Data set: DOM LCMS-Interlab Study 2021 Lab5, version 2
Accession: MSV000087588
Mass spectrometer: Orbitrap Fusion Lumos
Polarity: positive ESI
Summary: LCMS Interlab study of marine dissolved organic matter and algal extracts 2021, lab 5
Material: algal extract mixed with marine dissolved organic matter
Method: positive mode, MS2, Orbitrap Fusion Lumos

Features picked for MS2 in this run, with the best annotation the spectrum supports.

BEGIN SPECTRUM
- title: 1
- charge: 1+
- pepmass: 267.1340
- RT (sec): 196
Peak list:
mz: 60.044 | int: 17.4 | label: C2H6NO+
mz: 105.070 | int: 10.2 | label: C8H9+ (loss of C5H10N2O4)
mz: 119.085 | int: 26.9 | label: C9H11+ (loss of C4H8N2O4)
mz: 120.080 | int: 76.2 | label: C8H10N+ (loss of C5H9NO4)
mz: 147.080 | int: 9.8 | label: C10H11O+ (loss of C3H8N2O3)
mz: 161.059 | int: 9.1 | label: C10H9O2+ (loss of C3H10N2O2)
mz: 163.111 | int: 100.0 | label: C11H15O+ (loss of C2H4N2O3)
mz: 175.075 | int: 11.1 | label: C11H11O2+ (loss of C2H8N2O2)
mz: 180.102 | int: 56.1 | label: C10H14NO2+ (loss of C3H5NO2)
mz: 203.070 | int: 10.9 | label: C12H11O3+ (loss of CH8N2O)
mz: 203.106 | int: 9.2
mz: 207.113 | int: 19.2 | label: C11H15N2O2+ (loss of C2H4O2)
mz: 221.081 | int: 9.8 | label: C12H13O4+ (loss of CH6N2)
mz: 221.129 | int: 13.3 | label: C12H17N2O2+ (loss of CH2O2)
mz: 222.112 | int: 11.0 | label: C12H16NO3+ (loss of CH3NO)
mz: 249.124 | int: 18.5 | label: C13H17N2O3+ (loss of H2O)
mz: 250.107 | int: 12.0 | label: C13H16NO4+ (loss of NH3)
mz: 267.135 | int: 57.0 | label: C13H19N2O4+ precursor
END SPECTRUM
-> Likely formula C13H18N2O4 ([M+H]+, ion C13H19N2O4+). Likely class: Carboxylic acids and derivatives. Estimated probability 0.98.

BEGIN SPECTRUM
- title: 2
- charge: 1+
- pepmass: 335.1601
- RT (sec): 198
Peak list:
mz: 177.146 | int: 3.1
mz: 229.097 | int: 15.5 | label: C13H13N2O2+ (loss of C4H10O3)
mz: 230.105 | int: 7.3
mz: 243.101 | int: 3.2
mz: 271.108 | int: 4.8 | label: C15H15N2O3+ (loss of C2H8O2)
mz: 275.139 | int: 3.9
mz: 289.106 | int: 3.1
mz: 303.134 | int: 100.0 | label: C16H19N2O4+ (loss of CH4O)
mz: 317.113 | int: 5.0
mz: 317.149 | int: 6.1 | label: C17H21N2O4+ (loss of H2O)
mz: 335.160 | int: 62.7 | label: C17H23N2O5+ precursor
END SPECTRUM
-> The ion is C17H23N2O5+. Estimated probability 0.90.

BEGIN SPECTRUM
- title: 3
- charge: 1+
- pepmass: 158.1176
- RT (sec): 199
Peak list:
mz: 55.054 | int: 15.8 | label: C4H7+ (loss of C4H9NO2)
mz: 67.054 | int: 4.4 | label: C5H7+ (loss of C3H9NO2)
mz: 69.070 | int: 4.0 | label: C5H9+ (loss of C3H7NO2)
mz: 71.085 | int: 4.5 | label: C5H11+ (loss of C3H5NO2)
mz: 81.070 | int: 33.3 | label: C6H9+ (loss of C2H7NO2)
mz: 84.044 | int: 3.6 | label: C4H6NO+ (loss of C4H10O)
mz: 95.085 | int: 23.7 | label: C7H11+ (loss of CH5NO2)
mz: 97.101 | int: 3.0 | label: C7H13+ (loss of CH3NO2)
mz: 98.060 | int: 5.8 | label: C5H8NO+ (loss of C3H8O)
mz: 98.096 | int: 9.1 | label: C6H12N+ (loss of C2H4O2)
mz: 99.080 | int: 3.2 | label: C6H11O+ (loss of C2H5NO)
mz: 123.080 | int: 4.5 | label: C8H11O+ (loss of H2O + NH3)
mz: 130.065 | int: 5.1
mz: 140.107 | int: 15.6 | label: C8H14NO+ (loss of H2O)
mz: 141.091 | int: 3.6 | label: C8H13O2+ (loss of NH3)
mz: 143.073 | int: 2.8
mz: 143.081 | int: 4.5
mz: 158.118 | int: 100.0 | label: C8H16NO2+ precursor
END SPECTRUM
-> Likely formula C8H15NO2 ([M+H]+, ion C8H16NO2+). Estimated probability 0.90.

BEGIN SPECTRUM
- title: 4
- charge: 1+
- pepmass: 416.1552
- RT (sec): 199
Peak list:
mz: 273.112 | int: 13.5 | label: C16H17O4+ (loss of C2H9NO6)
mz: 289.107 | int: 23.3 | label: C16H17O5+ (loss of C2H9NO5)
mz: 307.118 | int: 16.7 | label: C16H19O6+ (loss of C2H7NO4)
mz: 317.102 | int: 36.6 | label: C17H17O6+ (loss of CH9NO4)
mz: 317.138 | int: 14.6
mz: 321.096 | int: 19.4 | label: C16H17O7+ (loss of C2H9NO3)
mz: 335.112 | int: 49.9 | label: C17H19O7+ (loss of CH7NO3)
mz: 345.096 | int: 16.5 | label: C18H17O7+ (loss of H9NO3)
mz: 345.133 | int: 14.5
mz: 353.123 | int: 45.4 | label: C17H21O8+ (loss of CH5NO2)
mz: 363.107 | int: 71.0 | label: C18H19O8+ (loss of 2 H2O + NH3)
mz: 363.143 | int: 35.4
mz: 381.081 | int: 19.5
mz: 381.118 | int: 100.0 | label: C18H21O9+ (loss of H2O + NH3)
mz: 381.153 | int: 29.8
mz: 398.137 | int: 13.4
mz: 398.172 | int: 17.7
mz: 399.128 | int: 43.6 | label: C18H23O10+ (loss of NH3)
END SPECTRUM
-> Likely formula C18H22O10 ([M+NH4]+, ion C18H26NO10+). Estimated probability 0.99.

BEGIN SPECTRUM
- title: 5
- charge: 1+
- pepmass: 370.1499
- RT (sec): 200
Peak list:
mz: 261.112 | int: 23.1 | label: C15H17O4+ (loss of C2H7NO4)
mz: 271.096 | int: 25.1 | label: C16H15O4+ (loss of CH9NO4)
mz: 289.107 | int: 44.4 | label: C16H17O5+ (loss of CH7NO3)
mz: 292.118 | int: 25.6 | label: C15H18NO5+ (loss of C2H6O3)
mz: 306.134 | int: 23.8 | label: C16H20NO5+ (loss of CH2O2 + H2O)
mz: 307.117 | int: 42.5 | label: C16H19O6+ (loss of CH5NO2)
mz: 310.128 | int: 21.5 | label: C15H20NO6+ (loss of C2H4O2)
mz: 317.102 | int: 39.8 | label: C17H17O6+ (loss of 2 H2O + NH3)
mz: 320.113 | int: 24.0 | label: C16H18NO6+ (loss of CH6O2)
mz: 324.109 | int: 26.0
mz: 334.129 | int: 38.6 | label: C17H20NO6+ (loss of 2 H2O)
mz: 335.112 | int: 77.0 | label: C17H19O7+ (loss of H2O + NH3)
mz: 335.149 | int: 26.7
mz: 338.123 | int: 25.2 | label: C16H20NO7+ (loss of CH4O)
mz: 352.103 | int: 51.0
mz: 352.139 | int: 70.7 | label: C17H22NO7+ (loss of H2O)
mz: 353.123 | int: 84.5 | label: C17H21O8+ (loss of NH3)
mz: 370.148 | int: 100.0 | label: C17H24NO8+ precursor
END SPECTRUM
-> Tentative composition C17H24NO8+. Estimated probability 0.89.

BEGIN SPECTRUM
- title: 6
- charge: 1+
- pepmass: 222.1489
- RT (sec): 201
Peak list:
mz: 101.059 | int: 10.6 | label: C5H9O2+ (loss of C8H11N)
mz: 106.065 | int: 6.1 | label: C7H8N+ (loss of C6H12O2)
mz: 120.080 | int: 5.2 | label: C8H10N+ (loss of C5H10O2)
mz: 130.086 | int: 11.6 | label: C6H12NO2+ (loss of C7H8)
mz: 148.075 | int: 6.4 | label: C9H10NO+ (loss of C4H10O)
mz: 148.112 | int: 5.0 | label: C10H14N+ (loss of C3H6O2)
mz: 162.055 | int: 5.1
mz: 162.091 | int: 4.9 | label: C10H12NO+ (loss of C3H8O)
mz: 162.128 | int: 7.3 | label: C11H16N+ (loss of C2H4O2)
mz: 176.070 | int: 5.8
mz: 176.107 | int: 11.0 | label: C11H14NO+ (loss of C2H6O)
mz: 176.143 | int: 16.2 | label: C12H18N+ (loss of CH2O2)
mz: 186.149 | int: 7.4
mz: 190.122 | int: 10.6 | label: C12H16NO+ (loss of CH4O)
mz: 194.117 | int: 14.6 | label: C11H16NO2+ (loss of C2H4)
mz: 204.102 | int: 9.5
mz: 204.138 | int: 57.2 | label: C13H18NO+ (loss of H2O)
mz: 222.149 | int: 100.0 | label: C13H20NO2+ precursor
END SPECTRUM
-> The ion is C13H20NO2+. Estimated probability 0.99.

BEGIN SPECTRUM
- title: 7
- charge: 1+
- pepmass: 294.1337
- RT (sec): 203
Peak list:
mz: 160.075 | int: 6.8 | label: C10H10NO+ (loss of C5H10O4)
mz: 174.091 | int: 8.5 | label: C11H12NO+ (loss of C4H8O4)
mz: 188.070 | int: 4.7 | label: C11H10NO2+ (loss of C4H10O3)
mz: 189.078 | int: 7.8
mz: 202.086 | int: 12.9 | label: C12H12NO2+ (loss of C3H8O3)
mz: 216.102 | int: 11.0 | label: C13H14NO2+ (loss of C2H6O3)
mz: 230.081 | int: 5.6 | label: C13H12NO3+ (loss of C2H8O2)
mz: 234.112 | int: 9.2 | label: C13H16NO3+ (loss of C2H4O2)
mz: 244.096 | int: 5.7 | label: C14H14NO3+ (loss of CH6O2)
mz: 248.128 | int: 5.8 | label: C14H18NO3+ (loss of CH2O2)
mz: 262.107 | int: 100.0 | label: C14H16NO4+ (loss of CH4O)
mz: 276.123 | int: 6.2 | label: C15H18NO4+ (loss of H2O)
mz: 294.133 | int: 53.2 | label: C15H20NO5+ precursor
END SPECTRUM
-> Likely formula C15H19NO5 ([M+H]+, ion C15H20NO5+). Estimated probability 0.91.

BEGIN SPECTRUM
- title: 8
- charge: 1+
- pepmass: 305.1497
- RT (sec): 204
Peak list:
mz: 157.101 | int: 8.1 | label: C12H13+ (loss of C4H8N2O4)
mz: 171.080 | int: 11.0 | label: C12H11O+ (loss of C4H10N2O3)
mz: 173.096 | int: 9.2 | label: C12H13O+ (loss of C4H8N2O3)
mz: 185.096 | int: 12.3 | label: C13H13O+ (loss of C3H8N2O3)
mz: 199.075 | int: 9.9 | label: C13H11O2+ (loss of C3H10N2O2)
mz: 199.111 | int: 8.2 | label: C14H15O+ (loss of C2H6N2O3)
mz: 213.091 | int: 9.9 | label: C14H13O2+ (loss of C2H8N2O2)
mz: 217.086 | int: 9.9 | label: C13H13O3+ (loss of C3H8N2O)
mz: 229.133 | int: 26.5 | label: C14H17N2O+ (loss of C2H4O3)
mz: 231.101 | int: 11.4 | label: C14H15O3+ (loss of C2H6N2O)
mz: 241.086 | int: 8.7 | label: C15H13O3+ (loss of CH8N2O)
mz: 245.080 | int: 11.0 | label: C14H13O4+ (loss of C2H8N2)
mz: 259.096 | int: 14.3 | label: C15H15O4+ (loss of CH6N2)
mz: 259.132 | int: 9.5
mz: 273.123 | int: 14.0 | label: C15H17N2O3+ (loss of CH4O)
mz: 287.091 | int: 8.7
mz: 287.139 | int: 13.5 | label: C16H19N2O3+ (loss of H2O)
mz: 305.150 | int: 100.0 | label: C16H21N2O4+ precursor
END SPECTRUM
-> Tentative composition C16H21N2O4+. May be an in-source fragment. Estimated probability 0.83.
